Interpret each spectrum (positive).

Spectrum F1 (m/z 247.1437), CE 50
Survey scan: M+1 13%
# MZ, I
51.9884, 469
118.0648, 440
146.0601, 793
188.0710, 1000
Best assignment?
Composition C14H19N2O2+; not identified further. (p = 1.00). Observed at 219 s.

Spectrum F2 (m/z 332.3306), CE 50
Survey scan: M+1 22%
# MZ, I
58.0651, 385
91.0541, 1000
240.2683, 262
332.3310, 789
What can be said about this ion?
Assigned ions: 240.2683 C16H34N+, 91.0541 C7H7+, 58.0651 C3H8N+. Benzyl-dimethyl-tetradecylammonium, CCCCCCCCCCCCCC[N+](C)(C)Cc1ccccc1 or a close isomer (C23H42N, [M]+). (p = 0.97). Observed at 219 s.
Structure candidates for C23H42N [M]+, most likely first: Benzyl-dimethyl-tetradecylammonium, CCCCCCCCCCCCCC[N+](C)(C)Cc1ccccc1: 97%; other: 3%

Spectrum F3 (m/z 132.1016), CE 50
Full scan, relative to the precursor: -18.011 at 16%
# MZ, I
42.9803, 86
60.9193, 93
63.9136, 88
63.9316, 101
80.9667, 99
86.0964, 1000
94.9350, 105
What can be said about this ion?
Ion C6H14NO2+, likely [M+H]+ of C6H13NO2; structure open. (p = 0.96). Observed at 219 s.
Structure candidates for C6H13NO2 [M+H]+, most likely first: Isoleucine, CCC(C)C(N)C(=O)O: 26%; Leucine, CC(C)CC(N)C(=O)O: 4%; other: 70%

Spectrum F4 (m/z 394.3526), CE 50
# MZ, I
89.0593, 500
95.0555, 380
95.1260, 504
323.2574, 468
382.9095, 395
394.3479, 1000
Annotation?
No annotation. Observed at 220 s.

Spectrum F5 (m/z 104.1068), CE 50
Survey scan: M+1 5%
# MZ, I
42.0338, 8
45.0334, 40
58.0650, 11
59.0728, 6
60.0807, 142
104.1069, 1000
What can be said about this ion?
Peaks explained: 60.0807 C3H10N+, 45.0334 C2H5O+. [M]+ of C5H14NO: Choline, C[N+](C)(C)CCO. (p = 0.94). Observed at 220 s.
Structure candidates for C5H14NO [M]+, most likely first: Choline, C[N+](C)(C)CCO: 94%; other: 6%

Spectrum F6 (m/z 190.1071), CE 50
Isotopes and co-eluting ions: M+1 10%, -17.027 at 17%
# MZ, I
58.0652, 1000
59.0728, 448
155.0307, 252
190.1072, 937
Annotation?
Composition C8H16NO4+; not identified further. (p = 0.98). Observed at 220 s.

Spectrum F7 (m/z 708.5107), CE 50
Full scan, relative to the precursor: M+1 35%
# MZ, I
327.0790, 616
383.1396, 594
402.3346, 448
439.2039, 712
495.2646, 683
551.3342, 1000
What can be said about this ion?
Not annotated. Observed at 220 s.

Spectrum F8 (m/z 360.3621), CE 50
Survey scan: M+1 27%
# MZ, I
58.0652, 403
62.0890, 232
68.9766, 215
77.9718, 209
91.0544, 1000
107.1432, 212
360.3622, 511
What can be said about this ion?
Fragment formulas: 91.0544 C7H7+, 58.0652 C3H8N+. Composition C25H46N+; not identified further. (p = 0.99). Observed at 221 s.

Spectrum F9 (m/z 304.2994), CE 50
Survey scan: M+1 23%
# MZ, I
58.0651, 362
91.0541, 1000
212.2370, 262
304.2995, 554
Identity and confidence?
Fragment formulas: 91.0541 C7H7+, 58.0651 C3H8N+. Benzododecinium, CCCCCCCCCCCC[N+](C)(C)Cc1ccccc1 or a close isomer (C21H38N, [M]+). (p = 0.97). Observed at 222 s.
Structure candidates for C21H38N [M]+, most likely first: Benzododecinium, CCCCCCCCCCCC[N+](C)(C)Cc1ccccc1: 97%; other: 3%

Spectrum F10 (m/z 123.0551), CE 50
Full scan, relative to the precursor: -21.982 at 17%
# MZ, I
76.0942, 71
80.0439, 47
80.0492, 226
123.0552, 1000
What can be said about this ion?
Ion C6H7N2O+, likely [M+H]+ of C6H6N2O; structure open. (p = 0.91). Observed at 222 s.
Structure candidates for C6H6N2O [M+H]+, most likely first: Nicotinamide, NC(=O)c1cccnc1: 43%; Isonicotinamide, NC(=O)c1ccncc1: 8%; 4H-pyrrolo[1,2-e][1,2,5]oxadiazine, C1=NOc2cccn2C1: 4%; other: 45%

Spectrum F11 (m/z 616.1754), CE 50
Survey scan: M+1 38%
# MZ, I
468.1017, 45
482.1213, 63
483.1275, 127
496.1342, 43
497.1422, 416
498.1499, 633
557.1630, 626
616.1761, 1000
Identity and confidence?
Unknown. Observed at 223 s.

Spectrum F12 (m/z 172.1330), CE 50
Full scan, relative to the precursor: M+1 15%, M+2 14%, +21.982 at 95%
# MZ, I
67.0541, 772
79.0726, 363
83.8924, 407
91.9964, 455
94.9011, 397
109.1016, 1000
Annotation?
Main product ions: 109.1016 C8H13+, 67.0541 C5H7+. Composition C9H18NO2+; not identified further. (p = 0.96). Observed at 223 s.

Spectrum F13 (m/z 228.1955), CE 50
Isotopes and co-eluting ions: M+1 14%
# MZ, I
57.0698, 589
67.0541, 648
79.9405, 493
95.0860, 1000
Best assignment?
Assigned ions: 95.0860 C7H11+, 67.0541 C5H7+, 57.0698 C4H9+. Composition C13H26NO2+; not identified further. (p = 1.00). Observed at 223 s.

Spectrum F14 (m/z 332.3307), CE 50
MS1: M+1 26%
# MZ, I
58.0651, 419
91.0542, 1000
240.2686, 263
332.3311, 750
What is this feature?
Assigned ions: 240.2686 C16H34N+, 91.0542 C7H7+, 58.0651 C3H8N+. Benzyl-dimethyl-tetradecylammonium, CCCCCCCCCCCCCC[N+](C)(C)Cc1ccccc1 or a close isomer (C23H42N, [M]+). (p = 0.97). Observed at 224 s.
Structure candidates for C23H42N [M]+, most likely first: Benzyl-dimethyl-tetradecylammonium, CCCCCCCCCCCCCC[N+](C)(C)Cc1ccccc1: 97%; other: 3%

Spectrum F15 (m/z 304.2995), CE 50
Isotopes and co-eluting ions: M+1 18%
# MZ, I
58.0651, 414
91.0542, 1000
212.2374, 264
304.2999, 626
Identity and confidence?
Main product ions: 212.2374 C14H30N+, 91.0542 C7H7+, 58.0651 C3H8N+. Composition C21H38N+; not identified further. Likely class: Benzene and substituted derivatives. (p = 1.00). Observed at 227 s.

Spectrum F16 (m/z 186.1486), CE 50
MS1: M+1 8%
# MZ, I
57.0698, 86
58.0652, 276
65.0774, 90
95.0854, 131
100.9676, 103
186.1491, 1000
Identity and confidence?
Fragment formulas: 95.0854 C7H11+, 58.0652 C3H8N+, 57.0698 C4H9+. Composition C10H20NO2+; not identified further. (p = 1.00). Observed at 227 s.

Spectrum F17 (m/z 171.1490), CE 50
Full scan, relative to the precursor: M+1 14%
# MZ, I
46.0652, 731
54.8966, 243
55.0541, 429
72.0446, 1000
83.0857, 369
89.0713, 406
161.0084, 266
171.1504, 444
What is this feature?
Assigned ions: 72.0446 C3H6NO+, 46.0652 C2H8N+. [M+H]+ of C9H18N2O: 3-Cyclohexyl-1,1-dimethylurea, CN(C)C(=O)NC1CCCCC1. (p = 0.91). Observed at 227 s.
Structure candidates for C9H18N2O [M+H]+, most likely first: 3-Cyclohexyl-1,1-dimethylurea, CN(C)C(=O)NC1CCCCC1: 91%; other: 9%

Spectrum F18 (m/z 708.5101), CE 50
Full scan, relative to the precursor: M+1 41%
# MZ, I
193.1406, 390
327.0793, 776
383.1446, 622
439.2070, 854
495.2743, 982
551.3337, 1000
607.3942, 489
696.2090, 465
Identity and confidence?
Unassigned. Observed at 227 s.

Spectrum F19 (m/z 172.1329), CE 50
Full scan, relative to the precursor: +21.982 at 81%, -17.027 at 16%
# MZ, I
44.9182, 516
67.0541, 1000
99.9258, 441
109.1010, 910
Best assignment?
Peaks explained: 109.1010 C8H13+, 67.0541 C5H7+. Composition C9H18NO2+; not identified further. (p = 0.99). Observed at 228 s.

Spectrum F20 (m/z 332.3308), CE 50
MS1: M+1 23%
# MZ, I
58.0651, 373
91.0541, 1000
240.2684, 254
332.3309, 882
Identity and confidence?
Assigned ions: 240.2684 C16H34N+, 91.0541 C7H7+, 58.0651 C3H8N+. Benzyl-dimethyl-tetradecylammonium, CCCCCCCCCCCCCC[N+](C)(C)Cc1ccccc1 or a close isomer (C23H42N, [M]+). (p = 0.97). Observed at 228 s.
Structure candidates for C23H42N [M]+, most likely first: Benzyl-dimethyl-tetradecylammonium, CCCCCCCCCCCCCC[N+](C)(C)Cc1ccccc1: 97%; other: 3%

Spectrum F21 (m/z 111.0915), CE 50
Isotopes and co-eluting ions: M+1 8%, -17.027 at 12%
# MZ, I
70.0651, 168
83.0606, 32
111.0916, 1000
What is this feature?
Peaks explained: 83.0606 C4H7N2+, 70.0651 C4H8N+. Composition C6H11N2+; not identified further. (p = 1.00). Observed at 229 s.

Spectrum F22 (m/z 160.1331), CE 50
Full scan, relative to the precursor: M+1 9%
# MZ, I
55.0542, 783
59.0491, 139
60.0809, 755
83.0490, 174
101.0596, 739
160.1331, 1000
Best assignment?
Fragments: 101.0596 C5H9O2+, 83.0490 C5H7O+, 60.0809 C3H10N+, 55.0542 C4H7+. Composition C8H18NO2+; not identified further. (p = 1.00). Observed at 229 s.

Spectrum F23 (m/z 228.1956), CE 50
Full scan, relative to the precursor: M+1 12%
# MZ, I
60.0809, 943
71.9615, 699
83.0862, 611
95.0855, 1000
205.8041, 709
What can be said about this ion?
Peaks explained: 95.0855 C7H11+, 83.0862 C6H11+, 60.0809 C3H10N+. Composition C13H26NO2+; not identified further. (p = 0.97). Observed at 229 s.

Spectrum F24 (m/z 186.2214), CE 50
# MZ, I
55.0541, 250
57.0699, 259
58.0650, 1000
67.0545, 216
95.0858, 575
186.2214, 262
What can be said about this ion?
Assigned ions: 58.0650 C3H8N+, 57.0699 C4H9+, 55.0541 C4H7+. Composition C12H28N+; not identified further. (p = 1.00). Observed at 229 s.

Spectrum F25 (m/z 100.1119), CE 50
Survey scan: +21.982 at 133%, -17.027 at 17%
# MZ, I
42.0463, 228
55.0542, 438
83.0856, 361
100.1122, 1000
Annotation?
Composition C6H14N+; not identified further. (p = 1.00). Observed at 229 s.

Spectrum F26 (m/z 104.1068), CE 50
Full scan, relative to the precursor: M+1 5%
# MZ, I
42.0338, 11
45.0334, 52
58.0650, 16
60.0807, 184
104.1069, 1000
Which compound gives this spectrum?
Peaks explained: 60.0807 C3H10N+, 58.0650 C3H8N+, 45.0334 C2H5O+, 42.0338 C2H4N+. [M]+ of C5H14NO: Choline, C[N+](C)(C)CCO. (p = 0.94). Observed at 229 s.
Structure candidates for C5H14NO [M]+, most likely first: Choline, C[N+](C)(C)CCO: 94%; other: 6%

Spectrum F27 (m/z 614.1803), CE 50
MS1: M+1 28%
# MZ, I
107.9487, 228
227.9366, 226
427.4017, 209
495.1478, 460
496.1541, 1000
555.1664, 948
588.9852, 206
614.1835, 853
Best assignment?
Unassigned. Observed at 230 s.

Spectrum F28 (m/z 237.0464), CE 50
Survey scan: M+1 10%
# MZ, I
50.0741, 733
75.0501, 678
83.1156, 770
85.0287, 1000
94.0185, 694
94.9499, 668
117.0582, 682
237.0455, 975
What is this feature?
No annotation. Observed at 231 s.

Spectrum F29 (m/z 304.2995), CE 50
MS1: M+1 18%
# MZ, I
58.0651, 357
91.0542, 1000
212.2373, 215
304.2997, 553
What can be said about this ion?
Fragments: 91.0542 C7H7+, 58.0651 C3H8N+. Benzododecinium, CCCCCCCCCCCC[N+](C)(C)Cc1ccccc1 or a close isomer (C21H38N, [M]+). Likely class: Benzene and substituted derivatives. (p = 0.97). Observed at 231 s.
Structure candidates for C21H38N [M]+, most likely first: Benzododecinium, CCCCCCCCCCCC[N+](C)(C)Cc1ccccc1: 97%; other: 3%

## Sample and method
Species: Homo sapiens (uninfected)
Instrument: Thermo Orbitrap Exploris 240
Time: 12 h
Health: uninfected
Material: red blood cells
Dose: 41 µM
This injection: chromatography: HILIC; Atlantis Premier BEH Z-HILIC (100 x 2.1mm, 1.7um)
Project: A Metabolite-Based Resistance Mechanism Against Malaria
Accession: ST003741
